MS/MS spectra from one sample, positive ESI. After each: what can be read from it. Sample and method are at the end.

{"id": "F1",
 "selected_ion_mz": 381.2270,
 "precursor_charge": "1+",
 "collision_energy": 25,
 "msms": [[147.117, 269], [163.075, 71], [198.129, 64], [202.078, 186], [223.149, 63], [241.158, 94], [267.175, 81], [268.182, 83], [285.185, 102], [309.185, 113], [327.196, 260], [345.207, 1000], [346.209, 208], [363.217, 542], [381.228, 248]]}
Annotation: Tentative composition C21H33O6+. (p = 0.76). Retention time: 13.6 min.
Annotated peaks: m/z 381.228 C21H33O6+ precursor | m/z 363.217 C21H31O5+ (loss of H2O) | m/z 345.207 C21H29O4+ (loss of 2 H2O) | m/z 327.196 C21H27O3+ (loss of 3 H2O) | m/z 309.185 C21H25O2+ (loss of H8O4) | m/z 285.185 C19H25O2+ (loss of C2H8O4) | m/z 163.075 C10H11O2+ | m/z 147.117 C11H15+

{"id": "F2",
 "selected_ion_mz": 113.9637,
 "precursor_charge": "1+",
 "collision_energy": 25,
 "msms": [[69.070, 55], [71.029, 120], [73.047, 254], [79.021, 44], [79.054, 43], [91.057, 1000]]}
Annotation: Unknown. Retention time: 13.6 min.

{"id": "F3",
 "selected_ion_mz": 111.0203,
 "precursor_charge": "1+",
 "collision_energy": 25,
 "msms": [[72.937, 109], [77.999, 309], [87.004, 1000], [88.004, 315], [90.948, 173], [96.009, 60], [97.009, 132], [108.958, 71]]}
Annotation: Unassigned. Retention time: 13.6 min.

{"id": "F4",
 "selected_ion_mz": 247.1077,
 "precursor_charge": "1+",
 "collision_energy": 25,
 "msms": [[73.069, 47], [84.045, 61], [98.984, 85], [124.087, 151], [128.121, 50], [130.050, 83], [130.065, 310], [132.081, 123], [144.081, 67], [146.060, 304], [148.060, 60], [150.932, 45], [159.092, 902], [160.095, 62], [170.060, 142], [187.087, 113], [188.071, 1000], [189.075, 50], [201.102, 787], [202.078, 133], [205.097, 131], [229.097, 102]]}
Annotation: [M+H]+ of N-Acetyltryptophan (C13H14N2O3); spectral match. CC(O)=NC(Cc1c[nH]c2ccccc12)C(=O)O. (Organic acids and derivatives > Carboxylic acids and derivatives). Retention time: 13.7 min.
Annotated peaks: m/z 229.097 C13H13N2O2+ (loss of H2O) | m/z 205.097 C11H13N2O2+ (loss of C2H2O) | m/z 201.102 C12H13N2O+ (loss of CH2O2) | m/z 188.071 C11H10NO2+ (loss of C2H5NO) | m/z 187.087 C11H11N2O+ (loss of C2H4O2) | m/z 170.060 C11H8NO+ (loss of C2H7NO2) | m/z 159.092 C10H11N2+ tryptophan immonium | m/z 146.060 C9H8NO+ | m/z 144.081 C10H10N+ | m/z 132.081 C9H10N+ | m/z 130.065 C9H8N+ indolylmethyl (quinolinium)

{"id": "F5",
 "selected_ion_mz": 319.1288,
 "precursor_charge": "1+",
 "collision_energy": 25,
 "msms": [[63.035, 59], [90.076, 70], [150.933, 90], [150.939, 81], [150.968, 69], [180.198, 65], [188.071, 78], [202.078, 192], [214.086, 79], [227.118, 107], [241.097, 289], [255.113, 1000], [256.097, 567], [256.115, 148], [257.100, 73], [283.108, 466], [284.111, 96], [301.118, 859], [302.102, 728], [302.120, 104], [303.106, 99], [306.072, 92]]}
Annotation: C16H19N2O5+; most likely C16H18N2O5 as [M+H]+. No structure assigned. (p = 0.87). Retention time: 13.7 min.
Chance of each structure for C16H18N2O5 [M+H]+: 16% C=CC1=C(C)C(=O)NC1=CC1(O)NC(=O)C(CCC(=O)O)=C1C | 15% C=CC1=C(C)C(=O)NC1(O)C=C1NC(=O)C(CCC(=O)O)=C1C | 12% C=CC1=C(C)C(O)(C=C2NC(=O)C(CCC(=O)O)=C2C)NC1=O | 12% C=CC1=C(C)C(=CC2(O)NC(=O)C(CCC(=O)O)=C2C)NC1=O | 45% not listed
Annotated peaks: m/z 302.102 C16H16NO5+ (loss of NH3) | m/z 301.118 C16H17N2O4+ (loss of H2O) | m/z 283.108 C16H15N2O3+ (loss of 2 H2O) | m/z 256.097 C15H14NO3+ (loss of CH5NO2) | m/z 255.113 C15H15N2O2+ (loss of CH2O2 + H2O) | m/z 241.097 C14H13N2O2+ (loss of C2H6O3) | m/z 227.118 C14H15N2O+ (loss of C2H4O4) | m/z 214.086 C13H12NO2+ | m/z 188.071 C11H10NO2+

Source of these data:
Organism or sample type: Homo sapiens
Acquired on: Thermo Fisher Scientific Orbitrap Fusion
Clinical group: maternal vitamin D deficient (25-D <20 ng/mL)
Material: infant stool
Extract: methanol
This injection: sample source: Infant Stool MS Ionization; vitamin d status: Low; chromatography: Reversed phase; Phenomenex Luna C18 (100 mm x 1 mm, 3-micron, 100 angstrom Pore)
Data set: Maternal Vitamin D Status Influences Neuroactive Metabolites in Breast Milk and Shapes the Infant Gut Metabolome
